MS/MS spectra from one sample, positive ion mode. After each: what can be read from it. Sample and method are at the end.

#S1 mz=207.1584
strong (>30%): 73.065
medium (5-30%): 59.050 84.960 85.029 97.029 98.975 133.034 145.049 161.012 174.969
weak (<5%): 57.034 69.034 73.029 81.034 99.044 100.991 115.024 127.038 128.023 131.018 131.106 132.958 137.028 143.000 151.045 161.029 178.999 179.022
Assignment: Likely formula C10H22O4 ([M+H]+, ion C10H23O4+). Likely class: Organooxygen compounds. Confidence 0.92. RT 1.8 min.
Peak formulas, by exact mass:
- m/z 59.050 C3H7O+
- m/z 73.029 C3H5O2+
- m/z 73.065 C4H9O+
- m/z 85.029 C4H5O2+
Possible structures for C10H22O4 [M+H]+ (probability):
- COCC(C)OCC(C)OCC(C)O: 44%
- 2-[2-(2-methoxypropoxy)propoxy]propan-1-ol, COC(C)COC(C)COC(C)CO: 4%
- not listed: 52%

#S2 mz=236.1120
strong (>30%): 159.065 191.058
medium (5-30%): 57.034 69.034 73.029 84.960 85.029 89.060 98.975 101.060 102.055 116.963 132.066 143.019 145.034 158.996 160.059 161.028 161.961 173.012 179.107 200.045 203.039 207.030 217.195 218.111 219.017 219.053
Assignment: The ion is C9H18NO6+. Confidence 0.95. RT 1.8 min.
Peak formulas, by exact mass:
- m/z 57.034 C3H5O+
- m/z 69.034 C4H5O+
- m/z 73.029 C3H5O2+
- m/z 85.029 C4H5O2+
- m/z 89.060 C4H9O2+
- m/z 101.060 C5H9O2+
- m/z 159.065 C7H11O4+ loss of C2H7NO2

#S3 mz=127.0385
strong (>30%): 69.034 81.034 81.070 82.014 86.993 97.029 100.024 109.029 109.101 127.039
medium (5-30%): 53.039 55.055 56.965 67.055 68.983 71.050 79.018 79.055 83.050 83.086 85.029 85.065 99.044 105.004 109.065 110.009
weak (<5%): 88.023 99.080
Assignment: The ion is C6H7O3+. Possibly formed in the source. Confidence 0.99. RT 1.9 min.
Peak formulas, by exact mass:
- m/z 53.039 C4H5+ loss of C2H2O3
- m/z 55.055 C4H7+ loss of C2O3
- m/z 69.034 C4H5O+ loss of C2H2O2
- m/z 71.050 C4H7O+ loss of C2O2
- m/z 79.018 C5H3O+ loss of CH4O2
- m/z 81.034 C5H5O+ loss of CH2O2
- m/z 83.050 C5H7O+ loss of CO2
- m/z 85.029 C4H5O2+ loss of C2H2O
- m/z 97.029 C5H5O2+ loss of CH2O
- m/z 99.044 C5H7O2+ loss of CO
- m/z 109.029 C6H5O2+ loss of H2O
- m/z 127.039 C6H7O3+ precursor

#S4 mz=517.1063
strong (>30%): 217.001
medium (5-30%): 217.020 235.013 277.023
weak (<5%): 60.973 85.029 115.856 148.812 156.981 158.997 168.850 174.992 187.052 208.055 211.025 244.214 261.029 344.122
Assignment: No confident match or formula. RT 1.9 min.

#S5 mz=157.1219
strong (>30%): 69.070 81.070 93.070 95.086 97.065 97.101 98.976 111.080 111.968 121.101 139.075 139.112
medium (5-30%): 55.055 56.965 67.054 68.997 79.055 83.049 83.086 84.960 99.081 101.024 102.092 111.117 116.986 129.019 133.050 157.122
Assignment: Likely formula C9H16O2 ([M+H]+, ion C9H17O2+). Confidence 0.95. RT 2.0 min.
Peak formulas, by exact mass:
- m/z 55.055 C4H7+
- m/z 67.054 C5H7+ loss of C4H10O2
- m/z 69.070 C5H9+ loss of C4H8O2
- m/z 79.055 C6H7+ loss of C3H10O2
- m/z 81.070 C6H9+ loss of C3H8O2
- m/z 83.049 C5H7O+ loss of C4H10O
- m/z 83.086 C6H11+ loss of C3H6O2
- m/z 93.070 C7H9+ loss of C2H8O2
- m/z 95.086 C7H11+ loss of C2H6O2
- m/z 97.065 C6H9O+ loss of C3H8O
- m/z 97.101 C7H13+ loss of C2H4O2
- m/z 99.081 C6H11O+ loss of C3H6O
- m/z 111.080 C7H11O+ loss of C2H6O
- m/z 111.117 C8H15+ loss of CH2O2
- m/z 121.101 C9H13+ loss of 2 H2O
- m/z 139.112 C9H15O+ loss of H2O
- m/z 157.122 C9H17O2+ precursor
Possible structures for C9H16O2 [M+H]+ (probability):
- Delta-nonalactone, CCCCC1CCCC(=O)O1: 11%
- Hept-trans-2-en-1-yl acetate, CCCCC=CCOC(C)=O: 7%
- Allyl hexanoate, C=CCOC(=O)CCCCC: 7%
- hex-2-en-1-yl propanoate, CCCC=CCOC(=O)CC: 4%
- not listed: 71%

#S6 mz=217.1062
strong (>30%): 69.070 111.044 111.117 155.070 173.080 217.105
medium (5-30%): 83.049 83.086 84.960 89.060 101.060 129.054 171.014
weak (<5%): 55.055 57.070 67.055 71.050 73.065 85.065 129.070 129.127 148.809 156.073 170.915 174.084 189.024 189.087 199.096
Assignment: No confident match or formula. RT 2.0 min.

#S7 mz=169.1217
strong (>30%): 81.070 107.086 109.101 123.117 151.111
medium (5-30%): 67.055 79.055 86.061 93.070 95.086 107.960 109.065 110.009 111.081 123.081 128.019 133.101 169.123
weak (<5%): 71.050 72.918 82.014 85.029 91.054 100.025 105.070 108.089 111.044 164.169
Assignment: Likely formula C10H16O2 ([M+H]+, ion C10H17O2+). Confidence 0.94. RT 2.0 min.
Peak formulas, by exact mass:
- m/z 67.055 C5H7+
- m/z 79.055 C6H7+ loss of C4H10O2
- m/z 81.070 C6H9+ loss of C4H8O2
- m/z 85.029 C4H5O2+ loss of C6H12
- m/z 91.054 C7H7+ loss of C3H10O2
- m/z 93.070 C7H9+ loss of C3H8O2
- m/z 95.086 C7H11+ loss of C3H6O2
- m/z 105.070 C8H9+ loss of C2H8O2
- m/z 107.086 C8H11+ loss of C2H6O2
- m/z 109.065 C7H9O+ loss of C3H8O
- m/z 109.101 C8H13+ loss of C2H4O2
- m/z 111.044 C6H7O2+ loss of C4H10
- m/z 111.081 C7H11O+ loss of C3H6O
- m/z 123.081 C8H11O+ loss of C2H6O
- m/z 123.117 C9H15+ loss of CH2O2
- m/z 133.101 C10H13+ loss of 2 H2O
- m/z 151.111 C10H15O+ loss of H2O
- m/z 169.123 C10H17O2+ precursor

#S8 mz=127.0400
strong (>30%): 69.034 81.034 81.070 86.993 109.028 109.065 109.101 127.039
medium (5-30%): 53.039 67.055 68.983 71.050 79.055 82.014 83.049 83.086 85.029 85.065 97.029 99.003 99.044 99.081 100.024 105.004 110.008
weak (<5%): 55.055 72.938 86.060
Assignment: The ion is C6H7O3+. Confidence 0.92. RT 2.1 min.
Peak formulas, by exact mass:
- m/z 53.039 C4H5+ loss of C2H2O3
- m/z 55.055 C4H7+ loss of C2O3
- m/z 69.034 C4H5O+ loss of C2H2O2
- m/z 71.050 C4H7O+ loss of C2O2
- m/z 81.034 C5H5O+ loss of CH2O2
- m/z 83.049 C5H7O+ loss of CO2
- m/z 85.029 C4H5O2+ loss of C2H2O
- m/z 97.029 C5H5O2+ loss of CH2O
- m/z 99.044 C5H7O2+ loss of CO
- m/z 109.028 C6H5O2+ loss of H2O
- m/z 127.039 C6H7O3+ precursor

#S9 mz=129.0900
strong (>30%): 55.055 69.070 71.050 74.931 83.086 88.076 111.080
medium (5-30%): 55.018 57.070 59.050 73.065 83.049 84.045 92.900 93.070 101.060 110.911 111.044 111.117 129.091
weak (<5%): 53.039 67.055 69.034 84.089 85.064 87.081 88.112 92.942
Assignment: Likely formula C7H12O2 ([M+H]+, ion C7H13O2+). Confidence 0.91. RT 2.4 min.
Peak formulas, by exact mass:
- m/z 55.018 C3H3O+ loss of C4H10O
- m/z 55.055 C4H7+ loss of C3H6O2
- m/z 57.070 C4H9+ loss of C3H4O2
- m/z 59.050 C3H7O+ loss of C4H6O
- m/z 67.055 C5H7+ loss of C2H6O2
- m/z 69.070 C5H9+ loss of C2H4O2
- m/z 71.050 C4H7O+ loss of C3H6O
- m/z 73.065 C4H9O+ loss of C3H4O
- m/z 83.049 C5H7O+ loss of C2H6O
- m/z 83.086 C6H11+ loss of CH2O2
- m/z 93.070 C7H9+ loss of 2 H2O
- m/z 101.060 C5H9O2+ loss of C2H4
- m/z 111.080 C7H11O+ loss of H2O
- m/z 129.091 C7H13O2+ precursor

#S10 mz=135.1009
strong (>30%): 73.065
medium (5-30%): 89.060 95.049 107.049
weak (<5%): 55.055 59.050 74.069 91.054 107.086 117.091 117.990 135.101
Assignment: The ion is C6H15O3+. Likely class: Organooxygen compounds. Confidence 1.00. RT 2.4 min.
Peak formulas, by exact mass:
- m/z 73.065 C4H9O+ loss of C2H6O2
- m/z 89.060 C4H9O2+ loss of C2H6O
- m/z 135.101 C6H15O3+ precursor

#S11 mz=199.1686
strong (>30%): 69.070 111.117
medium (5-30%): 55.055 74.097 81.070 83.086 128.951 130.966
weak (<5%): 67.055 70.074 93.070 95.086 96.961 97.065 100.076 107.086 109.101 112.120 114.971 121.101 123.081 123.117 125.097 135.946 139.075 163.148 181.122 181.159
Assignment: The ion is C12H23O2+. Confidence 1.00. RT 2.8 min.
Peak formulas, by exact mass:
- m/z 55.055 C4H7+
- m/z 69.070 C5H9+
- m/z 81.070 C6H9+
- m/z 83.086 C6H11+
- m/z 93.070 C7H9+
- m/z 107.086 C8H11+ loss of C4H12O2
- m/z 111.117 C8H15+ loss of C4H8O2
- m/z 121.101 C9H13+ loss of C3H10O2
- m/z 163.148 C12H19+ loss of 2 H2O

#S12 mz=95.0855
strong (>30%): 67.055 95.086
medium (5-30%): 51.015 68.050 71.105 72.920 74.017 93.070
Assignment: The ion is C7H11+. Confidence 0.99. RT 3.1 min.
Peak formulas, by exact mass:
- m/z 67.055 C5H7+ loss of C2H4
- m/z 95.086 C7H11+ precursor

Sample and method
The study covers: Bacteria, Fungi
Instrument: Q Exactive Plus
Setting: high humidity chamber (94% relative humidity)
Material: building material coupon swab
Study: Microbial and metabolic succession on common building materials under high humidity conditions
